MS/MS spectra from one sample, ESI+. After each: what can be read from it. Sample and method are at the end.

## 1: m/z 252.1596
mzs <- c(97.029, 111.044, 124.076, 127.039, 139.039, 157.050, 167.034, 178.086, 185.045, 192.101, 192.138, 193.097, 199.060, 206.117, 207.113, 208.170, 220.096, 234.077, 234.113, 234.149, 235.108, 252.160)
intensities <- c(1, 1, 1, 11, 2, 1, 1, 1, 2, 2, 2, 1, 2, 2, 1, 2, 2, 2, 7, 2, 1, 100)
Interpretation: Composition C14H22NO3+; not identified further. (p = 0.91). RT 1.0 min.
Peak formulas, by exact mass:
  97.029: C5H5O2+ (C9H17NO lost)
  111.044: C6H7O2+ (C8H15NO lost)
  124.076: C7H10NO+ (C7H12O2 lost)
  127.039: C6H7O3+ (C8H15N lost)
  139.039: C7H7O3+ (C7H15N lost)
  178.086: C10H12NO2+ (C4H10O lost)
  192.101: C11H14NO2+ (C3H8O lost)
  192.138: C12H18NO+ (C2H4O2 lost)
  206.117: C12H16NO2+ (C2H6O lost)
  208.170: C13H22NO+ (CO2 lost)
  234.149: C14H20NO2+ (H2O lost)
  252.160: precursor

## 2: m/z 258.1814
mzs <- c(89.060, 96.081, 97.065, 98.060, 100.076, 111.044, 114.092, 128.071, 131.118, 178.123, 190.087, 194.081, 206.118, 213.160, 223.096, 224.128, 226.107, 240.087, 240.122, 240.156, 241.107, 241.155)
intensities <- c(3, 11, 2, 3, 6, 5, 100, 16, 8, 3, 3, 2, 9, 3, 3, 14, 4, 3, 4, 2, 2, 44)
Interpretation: Ion C12H24N3O3+, likely [M+H]+ of C12H23N3O3; structure open. (p = 0.95). RT 2.1 min.
Possible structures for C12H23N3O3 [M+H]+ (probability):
  NC(=O)CCCCCNC(=O)CCCCC(N)=O (in silico): 18%
  something else: 82%
Peak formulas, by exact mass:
  96.081: C6H10N+ (C6H14N2O3 lost)
  100.076: C5H10NO+ (C7H14N2O2 lost)
  111.044: C6H7O2+ (C6H17N3O lost)
  114.092: C6H12NO+ (C6H12N2O2 lost)
  128.071: C6H10NO2+ (C6H14N2O lost)
  131.118: C6H15N2O+ (C6H9NO2 lost)
  241.155: C12H21N2O3+ (NH3 lost)

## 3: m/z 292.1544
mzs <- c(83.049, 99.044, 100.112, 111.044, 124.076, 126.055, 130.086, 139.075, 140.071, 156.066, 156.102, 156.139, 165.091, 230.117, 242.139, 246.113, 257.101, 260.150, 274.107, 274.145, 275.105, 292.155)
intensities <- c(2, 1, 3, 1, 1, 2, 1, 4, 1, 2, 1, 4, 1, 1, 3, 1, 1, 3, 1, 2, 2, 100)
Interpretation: Composition C16H22NO4+; not identified further. (p = 0.96). RT 1.2 min.
Peak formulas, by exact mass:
  83.049: C5H7O+
  99.044: C5H7O2+ (C11H15NO2 lost)
  100.112: C6H14N+ (C10H8O4 lost)
  111.044: C6H7O2+ (C10H15NO2 lost)
  124.076: C7H10NO+ (C9H12O3 lost)
  126.055: C6H8NO2+ (C10H14O2 lost)
  130.086: C6H12NO2+ (C10H10O2 lost)
  139.075: C8H11O2+ (C8H11NO2 lost)
  140.071: C7H10NO2+ (C9H12O2 lost)
  156.066: C7H10NO3+ (C9H12O lost)
  156.102: C8H14NO2+ (C8H8O2 lost)
  156.139: C9H18NO+ (C7H4O3 lost)
  165.091: C10H13O2+ (C6H9NO2 lost)
  242.139: C12H20NO4+ (C4H2 lost)
  246.113: C14H16NO3+ (C2H6O lost)
  274.145: C16H20NO3+ (H2O lost)
  292.155: precursor

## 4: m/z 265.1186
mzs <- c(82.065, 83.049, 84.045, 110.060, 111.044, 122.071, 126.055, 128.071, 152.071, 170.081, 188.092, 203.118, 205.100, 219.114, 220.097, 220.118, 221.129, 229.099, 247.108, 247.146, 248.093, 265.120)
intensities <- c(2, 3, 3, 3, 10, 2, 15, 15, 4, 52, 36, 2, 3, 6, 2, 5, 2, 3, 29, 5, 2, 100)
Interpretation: No confident match or formula. RT 1.4 min.

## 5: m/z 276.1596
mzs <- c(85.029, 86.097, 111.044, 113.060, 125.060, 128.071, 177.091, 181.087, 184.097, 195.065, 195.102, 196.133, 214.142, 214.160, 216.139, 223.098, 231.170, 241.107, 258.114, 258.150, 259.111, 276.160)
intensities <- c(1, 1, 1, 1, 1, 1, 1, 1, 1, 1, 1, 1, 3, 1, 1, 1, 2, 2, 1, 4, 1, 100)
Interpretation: Composition C16H22NO3+; not identified further. (p = 1.00). RT 2.2 min.
Peak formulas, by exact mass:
  85.029: C4H5O2+ (C12H17NO lost)
  86.097: C5H12N+ (C11H10O3 lost)
  111.044: C6H7O2+ (C10H15NO lost)
  113.060: C6H9O2+ (C10H13NO lost)
  125.060: C7H9O2+ (C9H13NO lost)
  128.071: C6H10NO2+ (C10H12O lost)
  177.091: C11H13O2+ (C5H9NO lost)
  181.087: C10H13O3+ (C6H9N lost)
  184.097: C9H14NO3+ (C7H8 lost)
  195.102: C11H15O3+ (C5H7N lost)
  196.133: C11H18NO2+ (C5H4O lost)
  214.160: C15H20N+ (CH2O3 lost)
  216.139: C14H18NO+ (C2H4O2 lost)
  258.150: C16H20NO2+ (H2O lost)
  276.160: precursor

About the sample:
Source given for the study: Ocean Environmental Samples
MS platform: Q Exactive
Method: Q Exactive
Data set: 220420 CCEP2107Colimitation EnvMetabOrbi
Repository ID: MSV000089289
